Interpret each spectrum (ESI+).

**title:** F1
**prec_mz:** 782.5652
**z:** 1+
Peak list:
73.974|2
86.097|19 C5H12N+
92.040|2
118.123|9 C6H16NO+
125.000|3
146.982|34 C2H5NaO4P+
184.074|100
185.078|4
298.782|2
366.191|2
513.450|2
599.497|5
680.458|2
END
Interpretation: Ion formula C42H82NNaO8P+; adduct and structure open. Class: Glycerophospholipids. Observed at 768 s.

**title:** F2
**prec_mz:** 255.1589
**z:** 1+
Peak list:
57.071|8 C4H9+ (loss of C10H14O4)
83.086|2
95.086|5 C7H11+ (loss of C7H12O4)
109.102|19 C8H13+ (loss of C6H10O4)
125.096|5 C8H13O+ (loss of C6H10O3)
135.081|5 C9H11O+ (loss of C5H12O3)
137.097|9 C9H13O+ (loss of C5H10O3)
139.076|12 C8H11O2+ (loss of C6H12O2)
149.133|9 C11H17+ (loss of C3H6O4)
151.149|13 C11H19+ (loss of C3H4O4)
153.091|2
167.144|7 C11H19O+ (loss of C3H4O3)
191.143|5 C13H19O+ (loss of CH2O2 + H2O)
193.159|5 C13H21O+ (loss of CH2O3)
195.139|100 C12H19O2+ (loss of C2H4O2)
196.142|12
END
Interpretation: Likely formula C14H22O4 ([M+H]+, ion C14H23O4+). Observed at 542 s.

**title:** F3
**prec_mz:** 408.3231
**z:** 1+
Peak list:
57.071|6 C4H9+
60.082|22 C3H10N+
62.049|4
74.097|17 C4H12N+
83.909|5
86.097|81 C5H12N+
125.001|77 C2H6O4P+
130.159|8 C8H20N+
184.074|54 C5H15NO4P+
185.974|5
230.958|5
408.324|100 precursor
END
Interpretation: Ion formula C21H47NO4P+; adduct and structure open. Class: Organonitrogen compounds. Observed at 640 s.

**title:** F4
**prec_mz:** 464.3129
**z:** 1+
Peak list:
63.087|3
64.991|3
81.071|4
83.086|5
92.040|7
92.046|7
95.086|4
97.102|3
109.102|4
155.011|4 C3H8O5P+
292.301|100 C20H38N+ (loss of C3H9O6P)
293.304|27
294.307|7
310.311|46 C20H40NO+ (loss of C3H7O5P)
311.313|13
390.278|6 C20H41NO4P+ (loss of C3H6O2)
428.703|3
END
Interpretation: C23H46NO6P, seen as [M+H]+: LPE O-18:2. Double-bond position and branching are not determined. Belongs to ether lysophosphatidylethanolamine. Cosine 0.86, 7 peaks. Observed at 690 s.

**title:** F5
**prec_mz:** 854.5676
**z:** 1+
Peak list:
68.993|2
86.097|13 C5H12N+
92.043|11
184.074|100 C5H15NO4P+
185.077|3
264.715|3
286.285|3
357.393|3
END
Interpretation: PC 42:10, C50H80NO8P, [M+H]+; phosphatidylcholine by its class-specific fragments. Observed at 687 s.

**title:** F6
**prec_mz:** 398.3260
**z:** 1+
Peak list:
59.061|2
60.082|14 C3H10N+
85.029|100 C4H5O2+
100.113|2
398.326|12 precursor
END
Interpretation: Ion formula C23H44NO4+; adduct and structure open. Class: Fatty Acyls. Observed at 615 s.

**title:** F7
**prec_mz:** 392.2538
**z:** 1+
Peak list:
57.032|3
57.071|66 C4H9+
64.929|3
71.087|14 C5H11+
72.005|4
149.024|100 C8H5O3+
164.108|4
164.125|4
169.931|4
207.114|20 C11H15N2O2+ (loss of C10H19NO2)
224.141|5 C11H18N3O2+ (loss of C10H16O2)
289.884|4
308.198|89 C16H26N3O3+ (loss of C5H8O)
309.200|7
374.244|39 C21H32N3O3+ (loss of H2O)
375.247|6
END
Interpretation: Likely formula C21H33N3O4 ([M+H]+, ion C21H34N3O4+). Observed at 614 s.
Candidates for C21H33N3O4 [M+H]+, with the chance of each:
- CC(C)(C)C(=O)Nc1cc(NC(=O)C(C)(C)C)c(O)c(NC(=O)C(C)(C)C)c1 (in silico): 19%
- other: 81%

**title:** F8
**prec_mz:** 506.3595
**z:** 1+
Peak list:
86.097|17 C5H12N+
104.108|100 C5H14NO+
125.000|7 C2H6O4P+
181.026|7 C5H10O5P+
184.074|17 C5H15NO4P+
240.100|10 C8H19NO5P+
506.361|31 precursor
END
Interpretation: [M+H]+ of LPC O-18:2, C26H52NO6P. Observed at 688 s.

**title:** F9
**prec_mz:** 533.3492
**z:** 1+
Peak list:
57.071|5 C4H9+
59.061|100 C2H7N2+
62.985|2
89.061|21
92.043|4
109.102|2
121.065|5 C8H9O+
133.087|12
165.092|4
189.069|2
233.190|4
277.214|4
301.787|2
504.016|3
END
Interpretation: Ion formula C30H50N2O4P+; adduct and structure open. Another ion of the same compound would help confirm this. Observed at 716 s.

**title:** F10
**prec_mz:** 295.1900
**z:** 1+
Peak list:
55.974|3
57.071|100 C4H9+
58.074|4
71.887|3
95.086|4
109.101|3
127.000|3
137.060|15 C8H9O2+ (loss of C9H18O2)
147.081|3
157.050|66 C7H9O4+ (loss of C10H18)
171.138|5 C10H19O2+ (loss of C7H8O2)
173.808|3
179.106|4
193.124|24 C12H17O2+ (loss of C5H10O2)
203.092|4
221.118|24 C13H17O3+ (loss of C4H10O)
239.128|7 C13H19O4+ (loss of C4H8)
277.180|44 C17H25O3+ (loss of H2O)
278.184|6
295.190|15 precursor
END
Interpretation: Likely formula C17H26O4 ([M+H]+, ion C17H27O4+). Observed at 557 s.

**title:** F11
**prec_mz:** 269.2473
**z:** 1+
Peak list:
55.055|9 C4H7+
57.071|10 C4H9+
67.055|7 C5H7+
69.071|100 C5H9+
71.087|8 C5H11+ (loss of C12H22O2)
81.071|30 C6H9+ (loss of C11H24O2)
83.086|43 C6H11+ (loss of C11H22O2)
85.066|7 C5H9O+ (loss of C12H24O)
92.045|10
95.086|47 C7H11+ (loss of C10H22O2)
97.102|12 C7H13+ (loss of C10H20O2)
107.086|12 C8H11+ (loss of C9H22O2)
109.102|90 C8H13+ (loss of C9H20O2)
111.117|30 C8H15+ (loss of C9H18O2)
121.101|22 C9H13+ (loss of C8H20O2)
123.117|71 C9H15+ (loss of C8H18O2)
125.133|6 C9H17+ (loss of C8H16O2)
127.112|12 C8H15O+ (loss of C9H18O)
135.117|10 C10H15+ (loss of C7H18O2)
137.133|35 C10H17+ (loss of C7H16O2)
141.172|4
149.133|10
151.149|7 C11H19+ (loss of C6H14O2)
163.149|9
177.165|6
191.180|26 C14H23+ (loss of C3H10O2)
233.228|5 C17H29+ (loss of 2 H2O)
END
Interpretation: Likely formula C17H32O2 ([M+H]+, ion C17H33O2+). Observed at 672 s.
Candidates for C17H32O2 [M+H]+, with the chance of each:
- CC(O)CC1C(C)(O)CCC2C(C)(C)CCCC21C: 16%
- other: 84%

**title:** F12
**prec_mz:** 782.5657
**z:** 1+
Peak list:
86.097|15 C5H12N+
92.044|4
125.000|3
146.982|15 C2H5NaO4P+
184.074|100
577.513|3
END
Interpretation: Ion formula C42H82NNaO8P+; adduct and structure open. Class: Glycerophospholipids. Observed at 735 s.

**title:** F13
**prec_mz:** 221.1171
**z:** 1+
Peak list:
57.035|7 C3H5O+ (loss of C10H12O2)
85.029|100 C4H5O2+ (loss of C9H12O)
86.032|2
133.102|8 C10H13+ (loss of C3H4O3)
147.117|4 C11H15+ (loss of C2H2O3)
160.088|5
161.096|12 C11H13O+ (loss of C2H4O2)
165.055|2
175.112|49 C12H15O+ (loss of CH2O2)
176.115|5
188.083|4
193.124|2
203.107|5 C13H15O2+ (loss of H2O)
221.118|12 precursor
END
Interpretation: Ion formula C13H17O3+; adduct and structure open. Observed at 640 s.

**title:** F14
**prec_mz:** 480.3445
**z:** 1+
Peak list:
60.082|5 C3H10N+
86.097|28 C5H12N+
104.108|100 C5H14NO+
125.000|14 C2H6O4P+
181.027|16 C5H10O5P+
184.074|29 C5H15NO4P+
240.100|17 C8H19NO5P+
339.290|13 C21H39O3+ (loss of C3H12NO3P)
480.346|34 precursor
END
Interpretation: Likely formula C24H50NO6P ([M+H]+, ion C24H51NO6P+). Class: Glycerophospholipids. Observed at 676 s.

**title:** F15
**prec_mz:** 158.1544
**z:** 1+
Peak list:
57.071|7 C4H9+ (loss of C5H11NO)
102.092|33 C5H12NO+ (loss of C4H8)
103.095|3
116.108|1
133.050|1
158.154|100 precursor
END
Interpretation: Likely formula C9H19NO ([M+H]+, ion C9H20NO+). Observed at 551 s.

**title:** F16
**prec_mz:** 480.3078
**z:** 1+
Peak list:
59.061|5
59.946|3
60.082|4 C3H10N+
62.061|4
83.086|4
86.097|36 C5H12N+
91.976|3
92.042|7
95.086|4 C7H11+
104.108|100 C5H14NO+
113.019|3
125.000|18 C2H6O4P+
161.869|3
181.026|23 C5H10O5P+
184.074|40 C5H15NO4P+
240.100|18 C8H19NO5P+
339.289|47
340.295|8
END
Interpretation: Ion formula C23H47NO7P+; adduct and structure open. Class: Glycerophospholipids. Observed at 669 s.

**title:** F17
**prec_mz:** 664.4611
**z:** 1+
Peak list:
57.071|42 C4H9+
58.074|5
87.045|16 C4H7O2+
89.061|100 C4H9O2+
90.064|7
92.043|4
121.065|16 C8H9O+
122.068|2
133.087|44 C6H13O3+
134.090|6
147.080|8 C10H11O+
148.084|2
149.097|2
165.092|14 C10H13O2+
166.094|3
177.112|8 C8H17O4+
233.190|29 C16H25O+
234.194|10
277.217|29 C18H29O2+
278.220|13
439.203|2
440.205|6
495.264|6
496.268|14
497.269|5
END
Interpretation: Likely formula C34H62O11 ([M+NH4]+, ion C34H66NO11+). Observed at 649 s.
Candidates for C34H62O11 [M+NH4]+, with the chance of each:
- Oxtoxynol-10, CC(C)(C)CC(C)(C)c1ccc(OCCOCCOCCOCCOCCOCCOCCOCCOCCOCCO)cc1: 48%
- CCCCCCCCc1ccc(OCCOCCOCCOCCOCCOCCOCCOCCOCCOCCO)cc1: 10%
- other: 42%

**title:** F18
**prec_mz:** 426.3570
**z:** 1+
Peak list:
57.071|3
60.082|10 C3H10N+
61.045|3
85.029|100 C4H5O2+
92.043|7
137.909|3
325.242|3
426.356|24 precursor
END
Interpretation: Ion formula C25H48NO4+; adduct and structure open. Class: Fatty Acyls. Observed at 682 s.

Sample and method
Organism or sample type: Homo sapiens
MS platform: Q Exactive
Material: cultured cells
Dataset: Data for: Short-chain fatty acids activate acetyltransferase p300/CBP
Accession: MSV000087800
